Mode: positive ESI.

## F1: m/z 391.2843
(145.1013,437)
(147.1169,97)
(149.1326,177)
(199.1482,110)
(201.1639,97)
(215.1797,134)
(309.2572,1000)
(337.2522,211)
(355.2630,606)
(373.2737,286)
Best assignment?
Putatively 12-Ketolithocholic acid (C24H38O4, [M+H]+): CC(CCC(=O)O)C1CCC2C3CCC4CC(O)CCC4(C)C3CC(=O)C12C Regioisomers cannot be ruled out by MS2. tR 286 s.
Peak formulas, by exact mass: 145.1013: C11H13+; 149.1326: C11H17+; 199.1482: C15H19+; 201.1639: C15H21+; 215.1797: C16H23+; 309.2572: C23H33+ loss of CH6O4; 337.2522: C24H33O+ loss of 3 H2O; 355.2630: C24H35O2+ loss of 2 H2O; 373.2737: C24H37O3+ loss of H2O

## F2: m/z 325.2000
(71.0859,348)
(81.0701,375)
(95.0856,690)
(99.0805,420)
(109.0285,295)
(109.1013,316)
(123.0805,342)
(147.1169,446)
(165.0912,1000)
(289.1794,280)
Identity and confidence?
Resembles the [M+H-2H2O]+ spectrum of FA 18:2;O3 (m/z 293.2111); the precursor differs by +O2. That gives C18H29O5+. Treat the relationship as a lead only. tR 287 s.
Peak formulas, by exact mass: 81.0701: C6H9+; 95.0856: C7H11+; 109.1013: C8H13+; 165.0912: C10H13O2+; 289.1794: C18H25O3+ loss of 2 H2O

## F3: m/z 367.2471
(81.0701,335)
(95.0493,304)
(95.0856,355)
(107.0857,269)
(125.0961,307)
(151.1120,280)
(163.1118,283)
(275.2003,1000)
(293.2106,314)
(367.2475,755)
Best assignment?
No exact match. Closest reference: FA 18:2;O3 ([M+H-H2O]+ 311.2217), shifted by +56.0262 (+C3H4O). That gives C21H35O5+. Treat the relationship as a lead only. tR 288 s.
Peak formulas, by exact mass: 81.0701: C6H9+; 95.0493: C6H7O+; 95.0856: C7H11+; 107.0857: C8H11+; 151.1120: C10H15O+; 163.1118: C11H15O+; 275.2003: C18H27O2+ loss of C3H8O3; 293.2106: C18H29O3+ loss of C3H6O2; 367.2475: C21H35O5+ precursor

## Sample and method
Organism: Homo sapiens
Mass spectrometer: Q Exactive
This injection: material: feces; method: C18 positive ESI, Q Exactive; extract: ethanol-water (9:1); clinical group: healthy
Title: Amerindians UrbanizationGradient
Accession: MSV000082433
